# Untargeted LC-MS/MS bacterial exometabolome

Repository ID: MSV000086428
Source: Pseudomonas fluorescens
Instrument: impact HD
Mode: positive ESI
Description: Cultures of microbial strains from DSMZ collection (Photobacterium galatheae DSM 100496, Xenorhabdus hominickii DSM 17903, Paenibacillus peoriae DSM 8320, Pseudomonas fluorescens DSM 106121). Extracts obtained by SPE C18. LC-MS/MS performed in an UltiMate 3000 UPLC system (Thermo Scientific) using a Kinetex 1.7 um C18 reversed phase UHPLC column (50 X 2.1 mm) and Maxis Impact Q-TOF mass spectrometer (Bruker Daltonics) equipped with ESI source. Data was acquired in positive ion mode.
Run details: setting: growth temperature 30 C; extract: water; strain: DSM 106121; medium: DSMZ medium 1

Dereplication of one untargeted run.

{"spectrum": "F1", "precursor_mz": 716.5261, "rt_seconds": 285, "charge_state": "1+", "productMz": [81.0196, 83.0354, 86.0484, 95.0391, 121.0621, 135.0790, 149.0967, 233.0563, 237.1970, 265.2332, 266.2371, 308.2791, 311.2446, 365.1276, 413.2169, 447.1770, 474.2438, 496.2324, 572.4614, 575.5028, 576.5043, 577.5132], "h": [50, 82, 35, 58, 67, 35, 48, 30, 43, 46, 35, 33, 87, 56, 31, 35, 35, 157, 39, 999, 381, 165], "label": ["CH5O4+", "", "", "", "", "", "C10H13O+", "", "", "", "", "", "", "", "", "", "", "", "", "C37H67O4+", "", ""]}
Result: Level 3: PE 34:2 | C39H74NO8P | [M+H]+.

{"spectrum": "F2", "precursor_mz": 716.5252, "rt_seconds": 286, "charge_state": "1+", "productMz": [69.0151, 95.0381, 111.0756, 121.0618, 123.0774, 135.0801, 163.1156, 163.9779, 219.1833, 237.1969, 280.2470, 311.2416, 339.2776, 447.1714, 451.0013, 474.2494, 496.2434, 575.5045, 576.5048, 577.5084], "h": [38, 41, 44, 48, 83, 45, 30, 47, 34, 49, 67, 63, 49, 32, 39, 36, 49, 999, 398, 107], "label": ["", "", "", "", "", "C9H11O+", "", "", "", "", "", "", "", "", "", "", "", "C37H67O4+", "", ""]}
Result: Lipid: PE 34:2 (C39H74NO8P, [M+H]+).

{"spectrum": "F3", "precursor_mz": 716.5245, "rt_seconds": 288, "charge_state": "1+", "productMz": [95.0373, 97.0553, 120.9244, 121.0614, 135.0805, 137.0931, 219.1871, 237.1995, 265.2347, 266.2334, 280.2445, 311.2374, 337.0862, 339.2747, 496.2391, 575.4282, 575.5013, 576.5065, 577.5068, 714.5140], "h": [62, 54, 31, 31, 59, 49, 31, 34, 60, 27, 64, 35, 29, 42, 85, 35, 999, 314, 132, 30], "label": ["", "", "", "", "C9H11O+", "", "", "", "", "", "", "", "", "", "", "", "C37H67O4+", "", "", ""]}
Result: Lipid: PE 34:2 (C39H74NO8P, [M+H]+).

{"spectrum": "F4", "precursor_mz": 716.5256, "rt_seconds": 330, "charge_state": "1+", "productMz": [83.0369, 95.0408, 109.0593, 120.9269, 121.0617, 135.0779, 137.0960, 149.0959, 163.9773, 219.1871, 237.1985, 265.2337, 280.2466, 311.2426, 339.2744, 549.4877, 550.4905, 572.4727, 575.5020, 576.5060, 577.5126, 670.4547], "h": [29, 37, 24, 26, 24, 33, 21, 35, 38, 31, 47, 58, 38, 42, 33, 27, 43, 30, 999, 470, 113, 28], "label": ["", "", "", "", "", "", "", "", "", "", "", "", "", "", "", "", "", "", "C37H67O4+", "", "", ""]}
Result: Lipid: PE 34:2 (C39H74NO8P, [M+H]+).

{"spectrum": "F5", "precursor_mz": 716.5257, "rt_seconds": 360, "charge_state": "1+", "productMz": [95.0399, 97.0550, 120.9235, 121.0607, 135.0793, 163.9757, 194.9764, 237.1978, 265.2317, 280.2465, 308.2817, 311.2438, 339.2765, 549.4844, 550.4882, 572.4718, 575.5035, 576.5064, 577.5072, 578.5148, 670.4474, 713.5038], "h": [75, 24, 32, 55, 43, 67, 29, 49, 57, 67, 27, 46, 40, 49, 63, 43, 999, 425, 122, 25, 26, 36], "label": ["", "", "", "", "C9H11O+", "C3H3NO5P+", "", "", "", "", "", "", "", "C35H65O4+", "", "", "C37H67O4+", "", "", "", "", ""]}
Result: PE 34:2, C39H74NO8P, [M+H]+; phosphatidylethanolamine by its class-specific fragments.

{"spectrum": "F6", "precursor_mz": 716.5265, "rt_seconds": 365, "charge_state": "1+", "productMz": [95.0412, 109.0581, 120.9265, 121.0604, 135.0801, 149.0988, 163.9766, 194.9736, 219.1888, 237.1996, 265.2326, 280.2480, 308.2784, 311.2432, 549.4828, 550.4886, 572.4707, 575.5022, 576.5062, 577.5113, 670.4545, 713.4976], "h": [29, 34, 25, 38, 61, 27, 82, 34, 30, 48, 62, 53, 30, 53, 64, 48, 35, 999, 423, 122, 28, 52], "label": ["", "", "", "", "C9H11O+", "", "", "", "", "", "", "", "", "", "", "", "", "C37H67O4+", "", "", "", ""]}
Result: [M+H]+ of PE 34:2, C39H74NO8P (rule-based lipid annotation). Sum composition; the individual chains are not resolved.

{"spectrum": "F7", "precursor_mz": 716.5245, "rt_seconds": 367, "charge_state": "1+", "productMz": [95.0391, 109.0590, 120.9256, 121.0600, 135.0787, 149.0963, 163.9751, 194.9743, 237.1981, 265.2328, 280.2445, 311.2422, 339.2773, 549.4835, 550.4873, 551.4968, 572.4729, 575.5023, 576.5047, 577.5084, 578.5143, 713.4946], "h": [37, 42, 35, 63, 30, 40, 110, 38, 45, 56, 68, 44, 26, 66, 64, 27, 60, 999, 439, 98, 26, 43], "label": ["", "", "", "", "", "", "C3H3NO5P+", "", "", "", "", "", "", "", "", "", "", "C37H67O4+", "", "", "", ""]}
Result: Lipid: PE 34:2 (C39H74NO8P, [M+H]+).

{"spectrum": "F8", "precursor_mz": 718.5404, "rt_seconds": 411, "charge_state": "1+", "productMz": [95.0400, 120.9261, 123.0765, 149.0970, 163.9754, 237.2006, 265.2342, 311.2401, 325.2546, 339.2764, 435.1812, 463.2158, 549.4858, 552.5042, 574.4887, 575.5012, 576.5050, 577.5175, 578.5223, 579.5199, 672.4612, 715.5157], "h": [62, 63, 36, 37, 117, 41, 89, 46, 40, 41, 74, 59, 46, 127, 101, 648, 306, 999, 414, 82, 68, 70], "label": ["", "", "", "", "C3H3NO5P+", "", "", "", "", "", "", "", "C35H65O4+", "", "", "C37H67O4+", "", "C37H69O4+", "", "", "", ""]}
Result: Lipid: PE 34:1 (C39H76NO8P, [M+H]+).

{"spectrum": "F9", "precursor_mz": 718.5412, "rt_seconds": 413, "charge_state": "1+", "productMz": [95.0407, 120.9259, 135.0794, 163.9761, 265.2360, 280.2461, 308.2789, 311.2492, 435.1816, 549.4884, 551.5014, 552.5087, 553.5109, 573.4822, 574.4871, 575.5006, 576.5032, 577.5201, 578.5194, 579.5214, 672.4550, 715.5162], "h": [79, 116, 49, 181, 92, 36, 45, 37, 57, 62, 60, 103, 47, 46, 60, 674, 286, 999, 408, 65, 46, 45], "label": ["", "", "C9H11O+", "", "", "", "", "", "", "C35H65O4+", "C35H67O4+", "", "", "", "", "C37H67O4+", "", "C37H69O4+", "", "", "", ""]}
Result: Lipid: PE 34:1 (C39H76NO8P, [M+H]+).

{"spectrum": "F10", "precursor_mz": 718.5425, "rt_seconds": 415, "charge_state": "1+", "productMz": [95.0387, 97.0567, 109.0583, 120.9255, 123.0761, 163.9748, 194.9742, 239.2146, 265.2325, 308.2787, 435.1812, 463.2092, 552.4994, 574.4847, 575.4995, 576.5069, 577.5174, 578.5198, 579.5226, 672.4695, 673.4634, 715.5085], "h": [67, 41, 67, 93, 47, 112, 37, 34, 87, 35, 54, 37, 93, 44, 520, 260, 999, 434, 130, 41, 34, 78], "label": ["", "", "", "", "", "C3H3NO5P+", "", "", "", "", "", "", "C34H66NO4+", "C36H64NO4+", "", "C33H71NO4P+", "C37H69O4+", "", "", "", "", ""]}
Result: Fragments are those of a phosphatidylethanolamine. Mass fits PE 34:1, C39H76NO8P, as [M+H]+.

{"spectrum": "F11", "precursor_mz": 718.5415, "rt_seconds": 416, "charge_state": "1+", "productMz": [95.0390, 109.0594, 120.9263, 123.0776, 135.0802, 137.0972, 163.9757, 239.2170, 265.2328, 294.2660, 308.2787, 435.1812, 549.4869, 552.5007, 574.4888, 575.5019, 576.5088, 577.5193, 578.5220, 579.5227, 672.4673, 715.5153], "h": [52, 39, 40, 62, 67, 37, 134, 35, 79, 29, 42, 45, 40, 126, 49, 425, 188, 999, 444, 87, 62, 43], "label": ["", "", "", "", "C9H11O+", "", "C3H3NO5P+", "", "", "", "", "", "", "C34H66NO4+", "", "C37H67O4+", "C33H71NO4P+", "C37H69O4+", "", "", "", ""]}
Result: Level 3: PE 34:1 | C39H76NO8P | [M+H]+.

{"spectrum": "F12", "precursor_mz": 663.4572, "rt_seconds": 500, "charge_state": "1+", "productMz": [186.9652, 231.0333, 249.0786, 327.0594, 383.1339, 384.1292, 439.1972, 440.2006, 495.2639, 496.2666, 497.2689, 551.3270, 552.3286, 553.3353, 607.3929, 608.3923, 609.4030, 660.5988, 661.3607, 661.5475], "h": [31, 25, 27, 35, 49, 28, 320, 99, 999, 198, 39, 532, 244, 24, 296, 232, 54, 30, 40, 32], "label": ["", "", "", "", "", "", "", "", "C30H40O4P+", "", "", "C34H48O4P+", "", "", "C38H56O4P+", "", "C38H58O4P+", "", "", ""]}
Result: Level 2: Tris(2,4-di-tert-butylphenyl)phosphate | C42H63O4P | [M+H]+ | CC(C)(C)c1ccc(OP(=O)(Oc2ccc(C(C)(C)C)cc2C(C)(C)C)Oc2ccc(C(C)(C)C)cc2C(C)(C)C)c(C(C)(C)C)c1

{"spectrum": "F13", "precursor_mz": 663.4567, "rt_seconds": 504, "charge_state": "1+", "productMz": [186.9663, 363.1609, 383.1402, 384.1385, 439.1956, 440.2001, 495.2632, 496.2651, 497.2713, 551.3295, 552.3302, 553.3344, 607.3974, 608.3974, 609.4020, 661.5008, 663.4616], "h": [23, 23, 35, 23, 338, 74, 999, 351, 61, 720, 321, 41, 424, 207, 69, 23, 137], "label": ["", "", "C22H24O4P+", "", "", "", "C30H40O4P+", "", "", "C34H48O4P+", "", "", "", "", "", "", ""]}
Result: Neutral formula C42H63O4P ([M+H]+); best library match Tris(2,4-di-tert-butylphenyl)phosphate, SMILES CC(C)(C)c1ccc(OP(=O)(Oc2ccc(C(C)(C)C)cc2C(C)(C)C)Oc2ccc(C(C)(C)C)cc2C(C)(C)C)c(C(C)(C)C)c1.

{"spectrum": "F14", "precursor_mz": 663.4553, "rt_seconds": 506, "charge_state": "1+", "productMz": [363.1606, 383.1309, 439.1969, 440.1997, 495.2626, 496.2642, 497.2690, 551.3268, 552.3308, 553.3280, 554.3376, 607.3923, 608.3924, 609.3995, 663.4534], "h": [23, 66, 315, 115, 999, 308, 55, 686, 274, 78, 21, 361, 263, 60, 188], "label": ["", "", "", "", "C30H40O4P+", "", "", "C34H48O4P+", "", "", "", "C38H56O4P+", "", "", "C42H64O4P+ precursor"]}
Result: Level 2: Tris(2,4-di-tert-butylphenyl)phosphate | C42H63O4P | [M+H]+ | CC(C)(C)c1ccc(OP(=O)(Oc2ccc(C(C)(C)C)cc2C(C)(C)C)Oc2ccc(C(C)(C)C)cc2C(C)(C)C)c(C(C)(C)C)c1. (Organic acids and derivatives > Organic phosphoric acids and derivatives)

{"spectrum": "F15", "precursor_mz": 718.5419, "rt_seconds": 554, "charge_state": "1+", "productMz": [83.0376, 85.0523, 95.0399, 109.0589, 121.0610, 123.0758, 163.9775, 194.9724, 239.2139, 247.2217, 251.2178, 265.2307, 308.2771, 311.2453, 313.2577, 339.2773, 574.4890, 575.5029, 576.5069, 577.5179, 578.5204, 579.5261], "h": [33, 22, 41, 37, 23, 31, 46, 31, 59, 28, 25, 53, 36, 31, 33, 29, 33, 262, 112, 999, 421, 114], "label": ["", "", "", "", "", "", "", "", "", "", "", "", "", "", "", "", "", "C37H67O4+", "", "C37H69O4+", "", ""]}
Result: phosphatidylethanolamine; PE 34:1; C39H76NO8P; [M+H]+.

{"spectrum": "F16", "precursor_mz": 718.5412, "rt_seconds": 556, "charge_state": "1+", "productMz": [83.0364, 95.0393, 109.0579, 111.0742, 121.0599, 135.0794, 163.1149, 194.9750, 239.2135, 265.2327, 280.2413, 282.2617, 308.2793, 313.2577, 339.2743, 575.5017, 576.5074, 577.5180, 578.5213, 579.5200], "h": [26, 22, 28, 29, 28, 23, 21, 25, 34, 62, 23, 26, 33, 23, 26, 306, 115, 999, 442, 80], "label": ["", "", "", "", "", "", "", "", "", "", "", "", "", "", "", "C37H67O4+", "", "C37H69O4+", "", ""]}
Result: Fragments are those of a phosphatidylethanolamine. Mass fits PE 34:1, C39H76NO8P, as [M+H]+.

{"spectrum": "F17", "precursor_mz": 718.5418, "rt_seconds": 557, "charge_state": "1+", "productMz": [81.0215, 95.0407, 97.0562, 109.0588, 111.0746, 123.0758, 135.0788, 137.0959, 237.1978, 239.2144, 247.2195, 265.2322, 308.2818, 313.2576, 339.2762, 575.5014, 576.5076, 577.5179, 578.5211, 579.5243], "h": [21, 58, 30, 52, 21, 21, 24, 22, 25, 39, 22, 67, 44, 36, 29, 242, 131, 999, 407, 75], "label": ["", "", "", "", "", "", "", "", "", "", "", "", "", "", "", "C37H67O4+", "C33H71NO4P+", "C37H69O4+", "", ""]}
Result: PE 34:1, C39H76NO8P, [M+H]+; phosphatidylethanolamine by its class-specific fragments. Only the total of carbons and double bonds is known.

{"spectrum": "F18", "precursor_mz": 718.5413, "rt_seconds": 561, "charge_state": "1+", "productMz": [104.9499, 186.9656, 188.9406, 228.9602, 240.9427, 244.9336, 254.9617, 266.8713, 268.9793, 270.9514, 308.8640, 310.9705, 338.9412, 390.8701, 392.9797, 394.9482, 474.9843, 575.5052, 576.5046, 577.5186, 578.5192, 579.5250], "h": [41, 168, 74, 999, 36, 42, 101, 54, 230, 37, 64, 39, 40, 48, 223, 45, 80, 104, 70, 396, 129, 37], "label": ["", "", "", "", "", "", "", "", "", "", "", "", "", "", "", "", "", "C37H67O4+", "", "C37H69O4+", "", ""]}
Result: Fragments are those of a phosphatidylethanolamine. Mass fits PE 34:1, C39H76NO8P, as [M+H]+. Sum composition; the individual chains are not resolved.
